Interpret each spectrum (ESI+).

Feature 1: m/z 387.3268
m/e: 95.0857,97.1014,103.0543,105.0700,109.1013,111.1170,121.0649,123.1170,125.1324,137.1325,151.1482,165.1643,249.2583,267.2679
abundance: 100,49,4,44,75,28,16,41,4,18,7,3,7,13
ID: Ion formula C26H43O2+; adduct and structure open. Eluted at 39.7 min.
Assigned peaks: 267.2679 C18H35O+ | 249.2583 C18H33+ | 151.1482 C11H19+ | 137.1325 C10H17+ | 125.1324 C9H17+ | 123.1170 C9H15+ | 121.0649 C8H9O+ | 111.1170 C8H15+ | 109.1013 C8H13+ | 105.0700 C8H9+ | 97.1014 C7H13+ | 95.0857 C7H11+

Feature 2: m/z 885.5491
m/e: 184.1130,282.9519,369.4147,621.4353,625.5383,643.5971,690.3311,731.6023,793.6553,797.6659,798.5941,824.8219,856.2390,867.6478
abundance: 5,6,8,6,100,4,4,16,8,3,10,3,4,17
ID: Lipid PI 38:5 (C47H81O13P, [M+H]+); chains and positions are not fixed. Another ion of the same compound would help confirm this. Eluted at 39.8 min.
Assigned peaks: 625.5383 C38H73O6+ | 621.4353 C36H61O8+

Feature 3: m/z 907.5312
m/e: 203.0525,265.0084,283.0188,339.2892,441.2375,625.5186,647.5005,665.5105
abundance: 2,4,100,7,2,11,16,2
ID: Ion C47H81NaO13P+, likely [M+Na]+ of C47H81O13P; structure open. Likely class: Glycerophospholipids. Eluted at 39.8 min.
Assigned peaks: 339.2892 C21H39O3+ | 283.0188 C6H13NaO9P+

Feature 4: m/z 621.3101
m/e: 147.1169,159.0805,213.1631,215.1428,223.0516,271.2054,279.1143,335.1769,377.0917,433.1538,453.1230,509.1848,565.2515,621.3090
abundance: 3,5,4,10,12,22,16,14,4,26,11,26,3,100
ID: Ion C33H51O7P2+, likely [M+H]+ of C33H50O7P2; structure open. Likely class: Benzene and substituted derivatives. Eluted at 42.0 min.
Structure candidates for C33H50O7P2 [M+H]+, most likely first: CC(C)(C)c1ccc(OP2OCC3(CO2)COP(=O)(Oc2ccc(C(C)(C)C)cc2C(C)(C)C)OC3)c(C(C)(C)C)c1, p=0.30 | CC(C)(C)c1ccc(OP2(=O)OCC3(CO2)COP(=O)(c2ccc(C(C)(C)C)cc2C(C)(C)C)OC3)c(C(C)(C)C)c1 (in silico), p=0.04 | none of these, p=0.66
Assigned peaks: 621.3090 C33H51O7P2+ (precursor) | 509.1848 C25H35O7P2+ | 453.1230 C21H27O7P2+ | 433.1538 C19H31O7P2+ | 377.0917 C15H23O7P2+ | 335.1769 C19H28O3P+ | 279.1143 C15H20O3P+ | 271.2054 C19H27O+ | 223.0516 C11H12O3P+ | 215.1428 C15H19O+ | 213.1631 C16H21+ | 159.0805 C11H11O+ | 147.1169 C11H15+

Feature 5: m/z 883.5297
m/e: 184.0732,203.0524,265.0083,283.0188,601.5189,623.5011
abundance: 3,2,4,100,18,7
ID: Ion C45H81NaO13P+, likely [M+Na]+ of C45H81O13P; structure open. Likely class: Glycerophospholipids. Eluted at 42.1 min.
Assigned peaks: 283.0188 C6H13NaO9P+

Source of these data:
Organism or sample type: Homo sapiens
Mass spectrometer: LTQ Orbitrap Velos
Treatment: mock infection
Strain: Calu-3
Extract: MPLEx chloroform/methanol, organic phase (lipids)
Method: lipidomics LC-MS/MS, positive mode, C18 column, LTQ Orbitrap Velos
Material: cultured lung cells, lipid extract
Time: 0 h
Title: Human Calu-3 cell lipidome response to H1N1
